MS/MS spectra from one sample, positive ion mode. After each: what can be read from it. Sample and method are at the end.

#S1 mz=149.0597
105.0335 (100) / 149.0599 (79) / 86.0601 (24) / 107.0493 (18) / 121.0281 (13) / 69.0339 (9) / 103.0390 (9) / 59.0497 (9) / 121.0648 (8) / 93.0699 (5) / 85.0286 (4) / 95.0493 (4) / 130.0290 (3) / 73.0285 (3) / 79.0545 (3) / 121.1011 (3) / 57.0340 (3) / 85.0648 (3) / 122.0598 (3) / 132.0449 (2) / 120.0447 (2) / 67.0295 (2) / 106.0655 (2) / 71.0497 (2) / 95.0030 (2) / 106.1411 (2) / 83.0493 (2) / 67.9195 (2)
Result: The ion is C9H9O2+. RT 6 s.
Peaks: 149.0599 = C9H9O2+ precursor; 121.0648 = C8H9O+ loss of CO; 121.0281 = C7H5O2+ loss of C2H4; 107.0493 = C7H7O+ loss of C2H2O; 105.0335 = C7H5O+ loss of C2H4O; 93.0699 = C7H9+ loss of C2O2; 85.0286 = C4H5O2+ loss of C5H4; 69.0339 = C4H5O+ loss of C5H4O
Structure candidates, most likely first: Vinyl benzoate, C=COC(=O)c1ccccc1 as [M+H]+ (0.16); 2-Hydroxyethyl benzoate, O=C(OCCO)c1ccccc1 as [M+H-H2O]+ (0.06); Cinnamic acid, O=C(O)C=Cc1ccccc1 as [M+H]+ (0.05); not listed (0.73)

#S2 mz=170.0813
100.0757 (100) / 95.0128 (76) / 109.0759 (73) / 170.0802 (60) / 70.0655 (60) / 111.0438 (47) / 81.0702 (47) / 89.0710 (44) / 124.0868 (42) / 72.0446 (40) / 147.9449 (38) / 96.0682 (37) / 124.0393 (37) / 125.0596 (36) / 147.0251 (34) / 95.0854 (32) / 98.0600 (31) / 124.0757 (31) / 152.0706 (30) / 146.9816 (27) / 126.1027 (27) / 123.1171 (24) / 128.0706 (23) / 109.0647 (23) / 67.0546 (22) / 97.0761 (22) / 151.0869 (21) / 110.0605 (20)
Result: The ion is C8H12NO3+. RT 8 s.
Peaks: 170.0802 = C8H12NO3+ precursor; 152.0706 = C8H10NO2+ loss of H2O; 128.0706 = C6H10NO2+ loss of C2H2O; 125.0596 = C7H9O2+ loss of CH3NO; 124.0757 = C7H10NO+ loss of CH2O2; 124.0393 = C6H6NO2+ loss of C2H6O; 111.0438 = C6H7O2+ loss of C2H5NO; 110.0605 = C6H8NO+ loss of C2H4O2; 109.0647 = C7H9O+ loss of CH3NO2; 100.0757 = C5H10NO+ loss of C3H2O2; 98.0600 = C5H8NO+ loss of C3H4O2; 95.0854 = C7H11+ loss of CHNO3; 95.0128 = C5H3O2+ loss of C3H9NO; 81.0702 = C6H9+ loss of C2H3NO3; 72.0446 = C3H6NO+ loss of C5H6O2; 70.0655 = C4H8N+; 67.0546 = C5H7+
Structure candidates for C8H11NO3 [M+H]+, most likely first: 2-[[(2E,4E)-hexa-2,4-dienoyl]amino]acetic acid, CC=CC=CC(=O)NCC(=O)O (in silico) (0.11); not listed (0.89)

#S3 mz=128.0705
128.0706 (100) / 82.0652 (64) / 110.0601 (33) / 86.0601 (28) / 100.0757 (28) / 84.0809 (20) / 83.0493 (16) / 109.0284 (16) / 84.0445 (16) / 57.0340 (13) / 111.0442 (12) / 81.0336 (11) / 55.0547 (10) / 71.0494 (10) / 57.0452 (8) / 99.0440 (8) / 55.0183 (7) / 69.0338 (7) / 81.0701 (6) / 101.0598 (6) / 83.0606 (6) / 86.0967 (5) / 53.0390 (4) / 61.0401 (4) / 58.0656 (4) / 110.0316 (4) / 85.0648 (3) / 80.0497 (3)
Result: The ion is C6H10NO2+. RT 21 s.
Peaks: 128.0706 = C6H10NO2+ precursor; 111.0442 = C6H7O2+ loss of NH3; 110.0601 = C6H8NO+ loss of H2O; 101.0598 = C5H9O2+ loss of HCN; 100.0757 = C5H10NO+ loss of CO; 99.0440 = C5H7O2+ loss of CH3N; 86.0601 = C4H8NO+ loss of C2H2O; 85.0648 = C5H9O+ loss of HNCO; 84.0809 = C5H10N+ loss of CO2; 84.0445 = C4H6NO+ loss of C2H4O; 83.0493 = C5H7O+ loss of CH3NO; 82.0652 = C5H8N+ loss of CH2O2; 81.0336 = C5H5O+ loss of CH5NO; 80.0497 = C5H6N+ loss of CH4O2; 71.0494 = C4H7O+ loss of C2H3NO; 69.0338 = C4H5O+ loss of C2H5NO; 58.0656 = C3H8N+ loss of C3H2O2; 57.0340 = C3H5O+ loss of C3H5NO; 55.0547 = C4H7+ loss of C2H3NO2; 55.0183 = C3H3O+ loss of C3H7NO; 53.0390 = C4H5+ loss of C2H5NO2

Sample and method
MS platform: Q Exactive
Run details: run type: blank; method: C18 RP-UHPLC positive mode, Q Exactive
Project: SEED Grants - - Urine
MassIVE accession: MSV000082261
